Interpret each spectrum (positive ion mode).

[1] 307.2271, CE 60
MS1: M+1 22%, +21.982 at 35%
5-25%: 53.039 [C4H5+],55.019 [C3H3O+],69.071 [C5H9+],95.086 [C7H11+],119.086 [C9H11+ (C10H20O3 lost)],125.097 [C8H13O+ (C11H18O2 lost)],275.202 [C18H27O2+ (CH4O lost)]. 25-60%: 93.070 [C7H9+],95.050 [C6H7O+],105.070 [C8H9+],107.050 [C7H7O+],107.086 [C8H11+],149.096 [C10H13O+ (C9H18O2 lost)]. above 60% of base peak: 55.055 [C4H7+],67.055 [C5H7+],79.055 [C6H7+],81.071 [C6H9+],91.055 [C7H7+].
Annotation: Ion formula C19H31O3+; adduct and structure open. Estimated probability 1.00. Eluted at 9.3 min.

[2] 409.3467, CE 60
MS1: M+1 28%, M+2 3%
5-25%: 123.045,135.117 [C10H15+],145.101 [C11H13+]. 25-60%: 55.055 [C4H7+],69.071 [C5H9+],79.055 [C6H7+],91.055 [C7H7+],93.071 [C7H9+],107.086 [C8H11+],109.102 [C8H13+],119.086 [C9H11+],121.102 [C9H13+],133.101 [C10H13+],409.346 [C29H45O+ precursor]. above 60% of base peak: 67.055 [C5H7+],81.071 [C6H9+],95.086 [C7H11+],105.070 [C8H9+].
Annotation: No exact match. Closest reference: Protopanaxadiol, CC(C)=CCCC(C)(O)C1CCC2(C)C1C(O)CC1C3(C)CCC(O)C(C)(C)C3CCC12C ([M+H-2H2O]+ 425.3778), shifted by -16.0313 (-CH4). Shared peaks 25, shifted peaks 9. That gives C29H45O+. The scaffold is a hypothesis. Eluted at 8.2 min.

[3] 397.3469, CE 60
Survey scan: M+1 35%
5-25%: 83.086 [C6H11+],95.050 [C6H7O+]. 25-60%: 69.071 [C5H9+],107.086 [C8H11+],109.102 [C8H13+],111.081 [C7H11O+],121.102 [C9H13+],133.102 [C10H13+],147.117 [C11H15+]. above 60% of base peak: 55.055 [C4H7+],67.055 [C5H7+],79.055 [C6H7+],81.071 [C6H9+],91.055 [C7H7+],93.071 [C7H9+],95.086 [C7H11+],105.070 [C8H9+],119.086 [C9H11+].
Annotation: Ion formula C28H45O+; adduct and structure open. Estimated probability 1.00. Eluted at 12.7 min.
Possible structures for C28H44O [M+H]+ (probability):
Vitamin D2, C=C1CCC(O)CC1=CC=C1CCCC2(C)C1CCC2C(C)C=CC(C)C(C)C: 19%
C=C1C(=O)CCCCC1=CC=C1CCCC2(C)C1CCC2C(C)CCCC(C)C: 4%
something else: 77%

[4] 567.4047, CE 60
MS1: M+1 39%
5-25%: 69.071 [C5H9+],201.164 [C15H21+]. 25-60%: 55.055 [C4H7+],79.055 [C6H7+],81.071 [C6H9+],101.024 [C4H5O3+],109.102 [C8H13+],121.102 [C9H13+],133.101 [C10H13+],145.101 [C11H13+],159.117 [C12H15+]. above 60% of base peak: 67.055 [C5H7+],91.055 [C7H7+],93.071 [C7H9+],95.086 [C7H11+],105.070 [C8H9+],107.086 [C8H11+],119.086 [C9H11+].
Annotation: Best ion formula, uncertain: C36H55O5+. Estimated probability 0.80. Eluted at 10.3 min.

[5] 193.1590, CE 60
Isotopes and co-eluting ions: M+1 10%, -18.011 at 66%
5-25%: 95.050 [C6H7O+ (C7H14 lost)],117.071. 25-60%: 55.055 [C4H7+ (C9H14O lost)],67.055 [C5H7+ (C8H14O lost)],70.959,79.055 [C6H7+ (C7H14O lost)],81.071 [C6H9+ (C7H12O lost)],93.071 [C7H9+ (C6H12O lost)],95.086 [C7H11+ (C6H10O lost)],107.086 [C8H11+ (C5H10O lost)],109.102 [C8H13+ (C5H8O lost)],146.974,193.159 [C13H21O+ precursor]. above 60% of base peak: 91.055 [C7H7+ (C6H14O lost)],105.070 [C8H9+ (C5H12O lost)],119.086 [C9H11+ (C4H10O lost)],133.101 [C10H13+ (C3H8O lost)],175.149 [C13H19+ (H2O lost)].
Annotation: Ion formula C13H21O+; adduct and structure open. Estimated probability 0.99. Eluted at 7.8 min.

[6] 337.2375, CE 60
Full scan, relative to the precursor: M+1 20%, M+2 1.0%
below 5%: 55.019,57.071,65.039,91.055,93.071,111.044 [C6H7O2+],137.060,149.060,163.075. 5-25%: 55.055 [C4H7+],67.055 [C5H7+],69.071 [C5H9+],79.055 [C6H7+],81.071 [C6H9+],95.050 [C6H7O+],95.086 [C7H11+],305.211. above 60% of base peak: 123.044 [C7H7O2+].
Annotation: Ion formula C20H33O4+; adduct and structure open. Estimated probability 1.00. Eluted at 7.9 min.

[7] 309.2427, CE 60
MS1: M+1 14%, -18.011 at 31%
5-25%: 81.034 [C5H5O+],95.050 [C6H7O+],95.086 [C7H11+],105.071 [C8H9+],107.086 [C8H11+],109.065 [C7H9O+],109.102 [C8H13+],119.086 [C9H11+ (C10H22O3 lost)],125.097 [C8H13O+ (C11H20O2 lost)],151.112 [C10H15O+ (C9H18O2 lost)]. 25-60%: 53.039 [C4H5+],69.071 [C5H9+],81.070 [C6H9+],91.055 [C7H7+],93.071 [C7H9+]. above 60% of base peak: 55.055 [C4H7+],67.055 [C5H7+],79.055 [C6H7+].
Annotation: C19H33O3+; most likely C19H32O3 as [M+H]+. No structure assigned. Estimated probability 0.98. Eluted at 8.0 min.

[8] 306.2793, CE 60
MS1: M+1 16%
below 5%: 59.050 [C3H7O+],83.086 [C6H11+],85.053,91.055 [C7H7+],95.050 [C6H7O+],112.076 [C6H10NO+ (C14H26 lost)],144.102,219.174. 5-25%: 55.019 [C3H3O+],69.071 [C5H9+],79.055 [C6H7+],81.071 [C6H9+],95.086 [C7H11+],98.097 [C6H12N+]. 25-60%: 55.055 [C4H7+],67.055 [C5H7+],98.061 [C5H8NO+]. above 60% of base peak: 306.279 [C20H36NO+ precursor].
Annotation: Ion formula C20H36NO+; adduct and structure open. Estimated probability 1.00. Eluted at 8.2 min.

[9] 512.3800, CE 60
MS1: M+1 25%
below 5%: 55.055,177.113. 5-25%: 71.086 [C5H11+],85.102 [C6H13+],133.086 [C6H13O3+]. 25-60%: 57.071 [C4H9+],89.060 [C4H9O2+]. above 60% of base peak: 73.029 [C3H5O2+].
Annotation: C25H54NO9+; most likely C25H50O9 as [M+NH4]+. No structure assigned. Likely class: Carboxylic acids and derivatives. Estimated probability 0.90. Eluted at 9.0 min.
Possible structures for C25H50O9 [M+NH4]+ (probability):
CCCCCCCCCCOCCOCCOCCOCCOCCOCCOCCOC=O (in silico): 16%
something else: 84%

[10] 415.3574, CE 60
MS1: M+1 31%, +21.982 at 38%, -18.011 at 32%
5-25%: 83.086 [C6H11+],133.102 [C10H13+]. 25-60%: 57.071 [C4H9+],69.071 [C5H9+],107.086 [C8H11+],111.081 [C7H11O+],379.336,397.347. above 60% of base peak: 55.055 [C4H7+],67.055 [C5H7+],79.055 [C6H7+],81.071 [C6H9+],91.055 [C7H7+],93.071 [C7H9+],95.086 [C7H11+],105.070 [C8H9+],109.102 [C8H13+],119.086 [C9H11+].
Annotation: Ion formula C28H47O2+; adduct and structure open. Estimated probability 0.99. Eluted at 12.7 min.

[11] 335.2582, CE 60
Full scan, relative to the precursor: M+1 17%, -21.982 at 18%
5-25%: 65.039 [C5H5+],69.071 [C5H9+],95.050 [C6H7O+],105.071 [C8H9+],107.086 [C8H11+],109.102 [C8H13+],119.086 [C9H11+],121.101 [C9H13+],135.117 [C10H15+],335.258 [C21H35O3+ precursor]. 25-60%: 55.055 [C4H7+],57.034 [C3H5O+],79.055 [C6H7+],91.055 [C7H7+],93.070 [C7H9+],95.086 [C7H11+]. above 60% of base peak: 67.055 [C5H7+],81.071 [C6H9+].
Annotation: Ion formula C21H35O3+; adduct and structure open. Estimated probability 1.00. Eluted at 8.8 min.

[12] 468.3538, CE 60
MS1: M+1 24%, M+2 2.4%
below 5%: 55.055,87.045,119.086,141.163,284.110. 5-25%: 71.086 [C5H11+],85.102 [C6H13+],133.086 [C6H13O3+]. 25-60%: 57.071 [C4H9+],89.060 [C4H9O2+]. above 60% of base peak: 73.029 [C3H5O2+].
Annotation: C23H50NO8+; most likely C23H46O8 as [M+NH4]+. No structure assigned. Estimated probability 0.79. Eluted at 9.1 min.
Possible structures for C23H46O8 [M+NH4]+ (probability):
CCCCCCCCCCOCCOCCOCCOCCOCCOCCOC=O (in silico): 19%
something else: 81%

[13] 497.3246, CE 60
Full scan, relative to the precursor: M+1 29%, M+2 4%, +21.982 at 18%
below 5%: 55.055 [C4H7+],69.071,97.102. 5-25%: 57.034 [C3H5O+]. 25-60%: 155.011 [C3H8O5P+]. above 60% of base peak: 98.985 [H4O4P+].
Annotation: Lipid LPG O-18:1 (C24H49O8P, [M+H]+); chains and positions are not fixed. Estimated probability 0.91. Eluted at 9.5 min.

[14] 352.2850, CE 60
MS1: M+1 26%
5-25%: 94.066 [C6H8N+],96.081 [C6H10N+],105.070 [C8H9+]. 25-60%: 55.055 [C4H7+],69.071 [C5H9+],79.055 [C6H7+],81.071 [C6H9+],82.066 [C5H8N+],91.055 [C7H7+],93.070 [C7H9+],95.086 [C7H11+],126.128 [C8H16N+],166.159 [C11H20N+ (C10H18O3 lost)],212.165 [C12H22NO2+ (C9H16O lost)],252.196,352.286 [C21H38NO3+ precursor]. above 60% of base peak: 67.055 [C5H7+],70.066 [C4H8N+].
Annotation: Ion formula C21H38NO3+; adduct and structure open. Estimated probability 1.00. Eluted at 12.3 min.

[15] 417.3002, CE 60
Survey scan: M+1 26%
5-25%: 87.045 [C4H7O2+],107.086 [C8H11+],119.086 [C9H11+],137.096 [C9H13O+],146.097. 25-60%: 55.055 [C4H7+],59.050 [C3H7O+],67.055 [C5H7+],69.071 [C5H9+],79.055 [C6H7+],81.071 [C6H9+],91.055 [C7H7+],93.071 [C7H9+],95.086 [C7H11+],105.070 [C8H9+],149.096 [C10H13O+],151.076 [C9H11O2+]. above 60% of base peak: 165.091 [C10H13O2+].
Annotation: Ion formula C26H41O4+; adduct and structure open. Estimated probability 0.92. Eluted at 10.2 min.
Possible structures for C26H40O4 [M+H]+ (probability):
CC(C)=CCCC(C)=CCOCCOCC1(C)CCc2c(C)c(O)c(C)c(C)c2O1: 8%
CC(=CCCCCC(C)C(=O)O)CCCC1(C)CCc2c(C)c(O)c(C)c(C)c2O1: 6%
something else: 86%

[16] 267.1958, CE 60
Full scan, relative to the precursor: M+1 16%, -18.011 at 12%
below 5%: 56.966,67.936,69.071 [C5H9+ (C11H18O3 lost)],79.055 [C6H7+ (C10H20O3 lost)],95.086 [C7H11+ (C9H16O3 lost)],98.985,198.219. 5-25%: 51.941,53.039 [C4H5+],55.055 [C4H7+],57.071 [C4H9+],67.055 [C5H7+],68.998 [C3HO2+ (C13H26O lost)],81.071 [C6H9+ (C10H18O3 lost)],87.008 [C3H3O3+ (C13H24 lost)],91.055 [C7H7+ (C9H20O3 lost)],126.031 [C6H6O3+•]. above 60% of base peak: 267.196 [C16H27O3+ precursor].
Annotation: C16H27O3+; most likely C16H26O3 as [M+H]+. No structure assigned. Likely class: Pyrans. Estimated probability 0.99. Eluted at 8.5 min.
Possible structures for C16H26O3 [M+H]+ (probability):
4-hydroxy-6-undecylpyran-2-one, CCCCCCCCCCCc1cc(O)cc(=O)o1: 48%
4-hydroxy-6-(2-methyldecyl)-pyran-2-one, CCCCCCCCC(C)Cc1cc(O)cc(=O)o1: 24%
5-hydroxy-6-undecylpyran-2-one, CCCCCCCCCCCc1oc(=O)ccc1O: 3%
something else: 25%

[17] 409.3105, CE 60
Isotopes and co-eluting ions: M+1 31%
5-25%: 69.071 [C5H9+],107.086 [C8H11+],109.102 [C8H13+],119.086 [C9H11+],123.081 [C8H11O+],165.091 [C10H13O2+],191.107 [C12H15O2+],409.309 [C28H41O2+ precursor]. 25-60%: 55.055 [C4H7+],67.055 [C5H7+],79.055 [C6H7+],81.071 [C6H9+],91.055 [C7H7+],93.071 [C7H9+],95.086 [C7H11+],105.070 [C8H9+],189.091 [C12H13O2+]. above 60% of base peak: 151.076 [C9H11O2+].
Annotation: Ion formula C28H41O2+; adduct and structure open. Likely class: Prenol lipids. Estimated probability 0.99. Eluted at 10.3 min.

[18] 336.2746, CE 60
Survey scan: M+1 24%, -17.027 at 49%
below 5%: 55.055 [C4H7+],58.066,59.050,60.993,81.071,98.097,133.086,151.097 [C6H15O4+ (C11H23NO lost)],280.694,313.046. 5-25%: 57.071 [C4H9+],71.086 [C5H11+],85.102 [C6H13+],89.060. above 60% of base peak: 73.029 [C3H5O2+].
Annotation: C17H38NO5+; most likely C17H34O5 as [M+NH4]+. No structure assigned. Estimated probability 0.94. Eluted at 9.4 min.
Possible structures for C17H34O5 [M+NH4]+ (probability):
CCCCCCCCCCOCCOCCOCCOC=O (in silico): 19%
something else: 81%

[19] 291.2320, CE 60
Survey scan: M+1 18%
5-25%: 53.040 [C4H5+],69.071 [C5H9+],109.102 [C8H13+ (C11H18O2 lost)],119.086 [C9H11+ (C10H20O2 lost)],135.117 [C10H15+ (C9H16O2 lost)],149.133 [C11H17+ (C8H14O2 lost)],291.232 [C19H31O2+ precursor]. 25-60%: 55.055 [C4H7+],67.055 [C5H7+],81.071 [C6H9+],95.050 [C6H7O+ (C13H24O lost)],95.086 [C7H11+ (C12H20O2 lost)],105.070 [C8H9+ (C11H22O2 lost)],107.086 [C8H11+ (C11H20O2 lost)],121.102 [C9H13+ (C10H18O2 lost)]. above 60% of base peak: 79.055 [C6H7+],91.055 [C7H7+],93.071 [C7H9+ (C12H22O2 lost)].
Annotation: Ion formula C19H31O2+; adduct and structure open. Likely class: Fatty Acyls. Estimated probability 1.00. Eluted at 9.9 min.

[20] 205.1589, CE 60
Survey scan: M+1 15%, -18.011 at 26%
5-25%: 67.055 [C5H7+ (C9H14O lost)],107.086 [C8H11+ (C6H10O lost)],113.964,133.102 [C10H13+ (C4H8O lost)]. 25-60%: 65.039 [C5H5+ (C9H16O lost)],72.938,79.055 [C6H7+ (C8H14O lost)],81.071 [C6H9+ (C8H12O lost)],93.071 [C7H9+ (C7H12O lost)],117.070 [C9H9+ (C5H12O lost)],119.086 [C9H11+ (C5H10O lost)],121.029,131.086 [C10H11+ (C4H10O lost)],145.101 [C11H13+ (C3H8O lost)],187.148 [C14H19+ (H2O lost)]. above 60% of base peak: 91.055 [C7H7+ (C7H14O lost)],105.070 [C8H9+ (C6H12O lost)],149.024.
Annotation: Ion formula C14H21O+; adduct and structure open. Estimated probability 1.00. Eluted at 7.8 min.

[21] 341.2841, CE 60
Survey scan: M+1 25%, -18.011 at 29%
25-60%: 55.055 [C4H7+],107.086 [C8H11+],109.102 [C8H13+],119.086 [C9H11+],121.102 [C9H13+],131.086 [C10H11+],133.101 [C10H13+],145.102 [C11H13+ (C13H24O lost)],159.117 [C12H15+ (C12H22O lost)]. above 60% of base peak: 67.055 [C5H7+],79.055 [C6H7+],81.071 [C6H9+],91.055 [C7H7+],93.071 [C7H9+],95.086 [C7H11+],105.070 [C8H9+],323.273,341.284 [C24H37O+ precursor].
Annotation: Ion formula C24H37O+; adduct and structure open. Estimated probability 1.00. Eluted at 8.7 min.

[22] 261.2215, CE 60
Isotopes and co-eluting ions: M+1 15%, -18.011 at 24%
5-25%: 69.071 [C5H9+ (C13H20O lost)],131.086 [C10H11+ (C8H18O lost)],135.117 [C10H15+ (C8H14O lost)],149.133 [C11H17+ (C7H12O lost)],163.148. 25-60%: 55.055 [C4H7+],95.050 [C6H7O+ (C12H22 lost)],95.086 [C7H11+ (C11H18O lost)],105.070 [C8H9+ (C10H20O lost)],107.086 [C8H11+ (C10H18O lost)],121.102 [C9H13+ (C9H16O lost)],243.212 [C18H27+ (H2O lost)],261.222 [C18H29O+ precursor]. above 60% of base peak: 67.055 [C5H7+ (C13H22O lost)],79.055 [C6H7+ (C12H22O lost)],81.071 [C6H9+ (C12H20O lost)],91.055 [C7H7+ (C11H22O lost)],93.070 [C7H9+ (C11H20O lost)].
Annotation: Ion formula C18H29O+; adduct and structure open. Estimated probability 1.00. Eluted at 8.8 min.

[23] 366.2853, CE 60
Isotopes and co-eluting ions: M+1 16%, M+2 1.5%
below 5%: 55.055,69.071,149.114,155.029,195.122. 5-25%: 57.071 [C4H9+],71.086 [C5H11+],85.102 [C6H13+],133.086 [C6H13O3+]. 25-60%: 89.060 [C4H9O2+]. above 60% of base peak: 73.029 [C3H5O2+].
Annotation: C18H40NO6+; most likely C18H36O6 as [M+NH4]+. No structure assigned. Estimated probability 0.95. Eluted at 8.5 min.

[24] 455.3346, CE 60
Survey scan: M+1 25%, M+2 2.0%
below 5%: 55.055 [C4H7+],57.071 [C4H9+],59.050 [C3H7O+],67.055 [C5H7+],73.030 [C3H5O2+],81.071 [C6H9+],89.060,91.055 [C7H7+],93.070 [C7H9+],94.910,95.086 [C7H11+],97.065 [C6H9O+],105.070 [C8H9+],133.086,305.125,363.288. 25-60%: 115.037 [C3H8NaO3+]. above 60% of base peak: 455.335 [C24H48NaO6+ precursor].
Annotation: C24H48NaO6+; most likely C24H48O6 as [M+Na]+. No structure assigned. Estimated probability 0.94. Eluted at 9.2 min.

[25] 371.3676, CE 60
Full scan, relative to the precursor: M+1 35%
5-25%: 57.071 [C4H9+],83.086 [C6H11+],91.054 [C7H7+],105.071 [C8H9+],121.101 [C9H13+],123.117 [C9H15+],135.117 [C10H15+],149.133 [C11H17+],163.149 [C12H19+]. 25-60%: 55.055 [C4H7+],69.071 [C5H9+],79.055 [C6H7+],93.071 [C7H9+],107.086 [C8H11+],109.102 [C8H13+]. above 60% of base peak: 67.055 [C5H7+],81.071 [C6H9+],95.086 [C7H11+].
Annotation: Ion formula C27H47+; adduct and structure open. Estimated probability 0.90. Eluted at 12.1 min.

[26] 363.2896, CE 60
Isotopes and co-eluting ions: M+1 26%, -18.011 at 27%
below 5%: 55.019,65.040,83.086,91.055,95.086,97.102,98.097. 5-25%: 68.998 [C3HO2+],69.071 [C5H9+],79.055 [C6H7+],81.071 [C6H9+],95.050 [C6H7O+],137.060 [C8H9O2+],149.060 [C9H9O2+],163.075 [C10H11O2+]. 25-60%: 55.055 [C4H7+],67.055 [C5H7+]. above 60% of base peak: 123.044 [C7H7O2+].
Annotation: Ion formula C23H39O3+; adduct and structure open. Estimated probability 0.99. Eluted at 8.5 min.

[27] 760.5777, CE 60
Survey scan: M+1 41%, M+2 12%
below 5%: 83.086,117.092,447.347. 5-25%: 55.055 [C4H7+],69.071 [C5H9+],73.066 [C4H9O+],85.102 [C6H13+],87.045 [C4H7O2+]. 25-60%: 71.086 [C5H11+],133.086 [C6H13O3+]. above 60% of base peak: 57.071 [C4H9+],89.060 [C4H9O2+].
Annotation: C38H82NO13+; most likely C38H78O13 as [M+NH4]+. No structure assigned. Likely class: Organooxygen compounds. Estimated probability 0.95. Eluted at 10.8 min.
Possible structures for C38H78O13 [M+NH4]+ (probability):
CCCCCCCCCCCCCCOCCOCCOCCOCCOCCOCCOCCOCCOCCOCCOCCOCCO: 46%
CCCCCCCCCCCCOCCOCCOCCOCCOCCOCCOCCOCCOCCOCCOCCOCCOCC: 4%
something else: 50%

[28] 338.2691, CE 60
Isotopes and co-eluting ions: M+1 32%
5-25%: 57.071 [C4H9+],69.071 [C5H9+],83.086 [C6H11+],91.055 [C7H7+],93.070 [C7H9+],100.112 [C6H14N+],105.071 [C8H9+],109.101 [C8H13+],114.128 [C7H16N+],123.117 [C9H15+],296.259,338.269 [C20H36NO3+ precursor]. 25-60%: 55.055 [C4H7+],60.045 [C2H6NO+],79.055 [C6H7+],95.086 [C7H11+]. above 60% of base peak: 67.055 [C5H7+],81.071 [C6H9+].
Annotation: Ion formula C20H36NO3+; adduct and structure open. Estimated probability 1.00. Eluted at 8.6 min.
Possible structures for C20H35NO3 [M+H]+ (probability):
2-acetamidooctadeca-9,12-dienoic acid, CCCCCC=CCC=CCCCCCCC(NC(C)=O)C(=O)O: 33%
[(2S,3R,11E)-2-acetamidohexadeca-11,15-dien-3-yl] acetate, C=CCCC=CCCCCCCCC(OC(C)=O)C(C)NC(C)=O: 10%
something else: 57%

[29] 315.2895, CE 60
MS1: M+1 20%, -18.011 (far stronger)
5-25%: 71.086 [C5H11+],83.086 [C6H11+],91.055 [C7H7+],93.071 [C7H9+],97.065 [C6H9O+],97.102 [C7H13+],107.086 [C8H11+],109.102 [C8H13+],121.101 [C9H13+ (C10H26O3 lost)],135.117 [C10H15+ (C9H24O3 lost)],149.133 [C11H17+ (C8H22O3 lost)]. 25-60%: 57.071 [C4H9+],67.055 [C5H7+],79.055 [C6H7+],81.071 [C6H9+],95.086 [C7H11+]. above 60% of base peak: 55.055 [C4H7+],69.071 [C5H9+].
Annotation: C19H39O3+; most likely C19H38O3 as [M+H]+. No structure assigned. Likely class: Fatty Acyls. Estimated probability 0.99. Eluted at 10.8 min.
Possible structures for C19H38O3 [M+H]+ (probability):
methyl (9R)-9-hydroxyoctadecanoate, CCCCCCCCCC(O)CCCCCCCC(=O)OC: 5%
methyl 11-hydroxyoctadecanoate, CCCCCCCC(O)CCCCCCCCCC(=O)OC: 4%
methyl 10-hydroxyoctadecanoate, CCCCCCCCC(O)CCCCCCCCC(=O)OC: 4%
methyl 8-hydroxyoctadecanoate, CCCCCCCCCCC(O)CCCCCCC(=O)OC: 4%
something else: 83%

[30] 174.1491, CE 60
below 5%: 72.082,81.071,83.086 [C6H11+ (C3H9NO2 lost)],91.055 [C7H7+ (C2H13NO2 lost)],105.088,106.066,131.073,158.097,159.104. 5-25%: 117.058,118.065,130.065,132.081,144.081. 25-60%: 174.149 [C9H20NO2+ precursor]. above 60% of base peak: 55.055 [C4H7+ (C5H13NO2 lost)],58.066 [C3H8N+ (C6H12O2 lost)],128.144 [C8H18N+ (CH2O2 lost)].
Annotation: C9H20NO2+; most likely C9H19NO2 as [M+H]+. No structure assigned. Likely class: Carboxylic acids and derivatives. Estimated probability 0.98. Eluted at 12.2 min.

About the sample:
Source: Rattus norvegicus
MS platform: Thermo Q Exactive Orbitrap
Sample: treatment: normal saline (control); health: healthy control; material: feces; sample source: normal saline; concentration: 0.90%
Dataset: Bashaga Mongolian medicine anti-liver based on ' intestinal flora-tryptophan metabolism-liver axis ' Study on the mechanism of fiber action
